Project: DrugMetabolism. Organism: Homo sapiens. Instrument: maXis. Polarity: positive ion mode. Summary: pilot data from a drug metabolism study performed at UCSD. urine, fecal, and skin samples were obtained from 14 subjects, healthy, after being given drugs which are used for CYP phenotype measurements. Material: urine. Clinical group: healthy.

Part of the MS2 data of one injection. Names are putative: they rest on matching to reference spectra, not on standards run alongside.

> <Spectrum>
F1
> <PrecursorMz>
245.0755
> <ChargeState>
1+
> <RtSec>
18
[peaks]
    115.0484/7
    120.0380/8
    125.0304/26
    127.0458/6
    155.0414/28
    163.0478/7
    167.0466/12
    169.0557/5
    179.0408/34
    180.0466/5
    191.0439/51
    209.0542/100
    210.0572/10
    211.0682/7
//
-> Formula C9H12N2O6, ion [M+H]+. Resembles Pseudouridine (OCC1OC(c2cnc(O)nc2O)C(O)C1O) but not peak for peak; possibly an isomer.
Peaks: 163.0478 = C8H7N2O2+ (loss of CH6O4) | 191.0439 = C9H7N2O3+ (loss of 3 H2O) | 209.0542 = C9H9N2O4+ (loss of 2 H2O)

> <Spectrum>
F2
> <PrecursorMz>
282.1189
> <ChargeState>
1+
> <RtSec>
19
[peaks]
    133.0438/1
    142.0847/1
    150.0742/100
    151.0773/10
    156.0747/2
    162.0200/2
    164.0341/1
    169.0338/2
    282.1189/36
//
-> The ion is C11H16N5O4+.

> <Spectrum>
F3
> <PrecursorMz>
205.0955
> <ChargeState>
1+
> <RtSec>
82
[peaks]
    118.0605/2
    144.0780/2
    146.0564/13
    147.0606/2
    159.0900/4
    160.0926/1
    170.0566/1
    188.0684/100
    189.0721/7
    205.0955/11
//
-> [M+H]+ of Tryptophan (C11H12N2O2); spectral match. NC(Cc1c[nH]c2ccccc12)C(=O)O Ambiguous: O=C(O)CNCc1c[nH]c2ccccc12 fits too.
Peaks: 159.0900 = C10H11N2+ (loss of CH2O2) | 188.0684 = C11H10NO2+ (loss of NH3) | 205.0955 = precursor

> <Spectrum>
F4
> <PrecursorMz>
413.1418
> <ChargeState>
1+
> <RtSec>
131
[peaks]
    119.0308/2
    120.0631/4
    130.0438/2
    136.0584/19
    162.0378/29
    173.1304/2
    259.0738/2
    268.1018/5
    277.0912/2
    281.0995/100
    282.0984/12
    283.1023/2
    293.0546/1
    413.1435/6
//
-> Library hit: N6-Threonylcarbamoyladenosine; C15H20N6O8; [M+H]+; CC(O)C(NC(=O)Nc1ncnc2c1ncn2C1OC(CO)C(O)C1O)C(=O)O.

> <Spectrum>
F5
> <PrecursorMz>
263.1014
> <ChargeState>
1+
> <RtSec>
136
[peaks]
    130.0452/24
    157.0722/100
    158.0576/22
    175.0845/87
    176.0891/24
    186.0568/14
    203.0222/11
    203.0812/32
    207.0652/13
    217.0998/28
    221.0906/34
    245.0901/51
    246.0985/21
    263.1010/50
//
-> C13H15N2O4+; most likely C13H14N2O4 as [M+H]+. No structure assigned.
Peaks: 175.0845 = C10H11N2O+ (loss of C3H4O3) | 203.0812 = C11H11N2O2+ (loss of C2H4O2) | 207.0652 = C11H11O4+ (loss of C2H4N2) | 221.0906 = C11H13N2O3+ (loss of C2H2O) | 245.0901 = C13H13N2O3+ (loss of H2O) | 263.1010 = precursor

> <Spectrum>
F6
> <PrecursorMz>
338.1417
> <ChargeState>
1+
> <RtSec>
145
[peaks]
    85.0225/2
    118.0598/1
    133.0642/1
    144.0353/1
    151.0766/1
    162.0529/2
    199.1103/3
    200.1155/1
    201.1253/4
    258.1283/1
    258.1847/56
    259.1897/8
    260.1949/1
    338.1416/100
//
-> C17H24NO4S+; most likely C17H23NO4S as [M+H]+. No structure assigned.
Possible structures for C17H23NO4S [M+H]+ (probability): 0.16 CN1CCC23CCCCC2C1Cc1ccc(OS(=O)(=O)O)cc13 (in silico) | 0.84 not listed
Peaks: 162.0529 = C9H8NO2+ | 199.1103 = C14H15O+ | 201.1253 = C14H17O+ | 258.1847 = C17H24NO+ (loss of SO3) | 338.1416 = precursor

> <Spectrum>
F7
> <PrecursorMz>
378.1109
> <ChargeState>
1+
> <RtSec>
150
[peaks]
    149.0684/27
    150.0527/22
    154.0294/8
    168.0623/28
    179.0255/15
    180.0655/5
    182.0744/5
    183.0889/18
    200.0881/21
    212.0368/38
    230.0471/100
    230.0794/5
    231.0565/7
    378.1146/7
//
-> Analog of 5-hydroxyomeprazole (COc1ccc2[nH]c(S(=O)Cc3ncc(CO)c(OC)c3C)nc2c1); mass difference +15.9949, +O. Formula C17H19N3O5S, [M+H]+. The scaffold is a hypothesis.
Peaks: 150.0527 = C8H8NO2+ | 168.0623 = C3H10N3O5+ | 179.0255 = C8H7N2OS+ | 212.0368 = C9H10NO3S+ | 230.0471 = C9H12NO4S+ | 378.1146 = precursor

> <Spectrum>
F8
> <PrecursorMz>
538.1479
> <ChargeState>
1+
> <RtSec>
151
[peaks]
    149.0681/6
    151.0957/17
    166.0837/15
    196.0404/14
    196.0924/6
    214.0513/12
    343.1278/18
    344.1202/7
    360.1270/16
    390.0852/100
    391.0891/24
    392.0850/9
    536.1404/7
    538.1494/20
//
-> [M+H]+ of C23H27N3O10S; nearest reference [nH]1c(S(=O)Cc2ncc(COC3OC(C(=O)O)C(O)C(O)C3O)c(OC)c2C)nc2cc(OC)ccc12, or a close isomer.
Peaks: 151.0957 = C6H15O4+ | 214.0513 = C9H12NO3S+ | 392.0850 = C20H14N3O6+ | 538.1494 = precursor

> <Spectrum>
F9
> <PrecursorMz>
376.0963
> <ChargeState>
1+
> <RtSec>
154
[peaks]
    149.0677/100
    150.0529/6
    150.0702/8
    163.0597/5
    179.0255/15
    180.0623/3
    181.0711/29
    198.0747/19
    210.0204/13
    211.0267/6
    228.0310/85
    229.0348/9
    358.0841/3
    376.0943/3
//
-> C17H17N3O5S, [M+H]+, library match (level 2). SMILES COc1ccc2[nH]c(S(=O)Cc3ncc(C(=O)O)c(OC)c3C)nc2c1.
Peaks: 150.0529 = C8H8NO2+ | 163.0597 = C6H11O5+ | 179.0255 = C8H7N2OS+ | 180.0623 = C4H10N3O5+ | 198.0747 = C9H12NO4+ | 210.0204 = C9H8NO3S+ | 228.0310 = C9H10NO4S+ | 358.0841 = C17H16N3O4S+ (loss of H2O) | 376.0943 = precursor

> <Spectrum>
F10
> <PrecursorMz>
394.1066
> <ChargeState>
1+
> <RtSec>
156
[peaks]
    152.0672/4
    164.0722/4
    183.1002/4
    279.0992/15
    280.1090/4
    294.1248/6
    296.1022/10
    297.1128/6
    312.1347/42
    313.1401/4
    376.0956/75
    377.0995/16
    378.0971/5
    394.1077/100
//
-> The ion is C17H20N3O6S+. This ion alone may not settle the call.
Peaks: 164.0722 = C6H14NO2S+ | 183.1002 = C10H15O3+ | 312.1347 = C17H18N3O3+ (loss of H2O3S) | 376.0956 = C17H18N3O5S+ (loss of H2O) | 394.1077 = precursor

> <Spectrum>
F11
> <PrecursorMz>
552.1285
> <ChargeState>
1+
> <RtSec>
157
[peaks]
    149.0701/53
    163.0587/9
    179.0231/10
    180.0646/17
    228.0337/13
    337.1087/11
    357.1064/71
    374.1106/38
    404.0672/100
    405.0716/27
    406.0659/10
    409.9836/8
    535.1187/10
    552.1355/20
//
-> C23H26N3O11S+; most likely C23H25N3O11S as [M+H]+. No structure assigned.
Peaks: 149.0701 = C8H9N2O+ | 163.0587 = C6H11O5+ | 180.0646 = C9H10NO3+ | 409.9836 = C15H8NO11S+

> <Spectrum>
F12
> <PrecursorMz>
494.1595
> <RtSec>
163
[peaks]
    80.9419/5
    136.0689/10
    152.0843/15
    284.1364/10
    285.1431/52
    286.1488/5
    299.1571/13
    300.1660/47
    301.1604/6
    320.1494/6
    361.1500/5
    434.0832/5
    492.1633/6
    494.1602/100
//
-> No confident match or formula.

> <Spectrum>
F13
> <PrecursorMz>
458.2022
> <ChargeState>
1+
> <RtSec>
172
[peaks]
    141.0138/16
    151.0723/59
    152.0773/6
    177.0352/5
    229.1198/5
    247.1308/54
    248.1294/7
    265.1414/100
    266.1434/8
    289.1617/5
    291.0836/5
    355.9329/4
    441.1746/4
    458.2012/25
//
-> C21H32NO10+; most likely C21H28O10 as [M+NH4]+. No structure assigned. Class: Organooxygen compounds.
Possible structures for C21H28O10 [M+NH4]+ (probability): 0.45 gamma-CEHC glucuronide, Cc1c(OC2OC(C(=O)O)C(O)C(O)C2O)cc2c(c1C)OC(C)(CCC(=O)O)CC2 | 0.55 not listed
Peaks: 229.1198 = C15H17O2+ | 247.1308 = C15H19O3+ | 248.1294 = C14H18NO3+ | 265.1414 = C15H21O4+ | 289.1617 = C14H25O6+ | 458.2012 = precursor

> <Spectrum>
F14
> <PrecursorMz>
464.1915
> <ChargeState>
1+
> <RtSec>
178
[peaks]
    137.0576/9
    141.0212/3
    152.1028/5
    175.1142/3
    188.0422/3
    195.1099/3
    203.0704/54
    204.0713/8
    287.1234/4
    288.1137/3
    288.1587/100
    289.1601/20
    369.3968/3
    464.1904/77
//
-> C23H30NO9+; most likely C23H29NO9 as [M+H]+. No structure assigned. Class: Organooxygen compounds.
Possible structures for C23H29NO9 [M+H]+ (probability): 0.20 COc1cc(C=CC=CC(=O)N2CCCCC2)ccc1OC1OC(C(=O)O)C(O)C(O)C1O (in silico) | 0.80 not listed
Peaks: 137.0576 = C8H9O2+ | 203.0704 = C12H11O3+ | 288.1587 = C17H22NO3+ | 464.1904 = precursor

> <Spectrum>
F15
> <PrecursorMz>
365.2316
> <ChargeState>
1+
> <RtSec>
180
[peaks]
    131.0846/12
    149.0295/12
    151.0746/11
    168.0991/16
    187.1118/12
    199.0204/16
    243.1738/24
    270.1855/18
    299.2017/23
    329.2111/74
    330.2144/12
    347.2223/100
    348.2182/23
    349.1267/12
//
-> The ion is C21H33O5+.
Possible structures for C21H32O5 [M+H]+ (probability): 0.18 Tetrahydrocortisone, CC12CCC(O)CC1CCC1C2C(=O)CC2(C)C1CCC2(O)C(=O)CO | 0.82 not listed
Peaks: 131.0846 = C10H11+ | 151.0746 = C9H11O2+ | 187.1118 = C13H15O+ | 243.1738 = C17H23O+ | 299.2017 = C20H27O2+ (loss of CH6O3) | 329.2111 = C21H29O3+ (loss of 2 H2O) | 347.2223 = C21H31O4+ (loss of H2O)

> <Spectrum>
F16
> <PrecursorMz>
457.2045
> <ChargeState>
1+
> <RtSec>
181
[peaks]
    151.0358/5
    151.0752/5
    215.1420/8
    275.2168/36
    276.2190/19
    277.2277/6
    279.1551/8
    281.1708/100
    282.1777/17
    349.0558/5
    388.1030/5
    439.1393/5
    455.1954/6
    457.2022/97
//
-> The ion is C20H34NaO10+. This ion alone may not settle the call.
Peaks: 151.0358 = C6H8NaO3+ | 151.0752 = C9H11O2+ | 215.1420 = C15H19O+ | 281.1708 = C14H26NaO4+

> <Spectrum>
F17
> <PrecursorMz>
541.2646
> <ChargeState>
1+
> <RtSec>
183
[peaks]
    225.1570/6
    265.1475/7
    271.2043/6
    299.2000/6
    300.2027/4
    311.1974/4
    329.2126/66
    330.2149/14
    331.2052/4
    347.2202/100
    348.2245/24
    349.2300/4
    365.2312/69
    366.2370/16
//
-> C27H41O11+; most likely C27H40O11 as [M+H]+. No structure assigned.
Possible structures for C27H40O11 [M+H]+ (probability): 0.39 CC12CCC(OC3OC(C(=O)O)C(O)C(O)C3O)CC1CCC1C2C(=O)CC2(C)C1CCC2(O)C(=O)CO | 0.25 CC12CCC(O)CC1CCC1C2C(=O)CC2(C)C1CCC2(O)C(=O)COC1OC(C(=O)O)C(O)C(O)C1O | 0.36 not listed
Peaks: 271.2043 = C19H27O+ | 299.2000 = C20H27O2+ | 311.1974 = C21H27O2+ | 329.2126 = C21H29O3+ | 347.2202 = C21H31O4+ | 365.2312 = C21H33O5+

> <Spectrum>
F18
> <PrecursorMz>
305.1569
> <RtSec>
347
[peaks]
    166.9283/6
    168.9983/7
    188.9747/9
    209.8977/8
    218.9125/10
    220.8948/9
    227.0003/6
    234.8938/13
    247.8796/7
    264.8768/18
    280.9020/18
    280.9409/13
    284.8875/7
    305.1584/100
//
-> Unassigned.

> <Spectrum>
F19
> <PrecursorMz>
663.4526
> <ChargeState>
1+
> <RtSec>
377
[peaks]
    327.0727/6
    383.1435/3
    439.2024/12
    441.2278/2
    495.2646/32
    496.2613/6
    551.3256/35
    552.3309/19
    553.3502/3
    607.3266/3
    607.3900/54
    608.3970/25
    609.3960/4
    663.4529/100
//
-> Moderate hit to Tris(2,4-di-tert-butylphenyl)phosphate, CC(C)(C)c1ccc(OP(=O)(Oc2ccc(C(C)(C)C)cc2C(C)(C)C)Oc2ccc(C(C)(C)C)cc2C(C)(C)C)c(C(C)(C)C)c1; C42H63O4P as [M+H]+. The formula is firmer than the structure.
Peaks: 439.2024 = C26H32O4P+ | 495.2646 = C30H40O4P+ | 551.3256 = C34H48O4P+ | 607.3900 = C38H56O4P+ (loss of C4H8) | 663.4529 = precursor
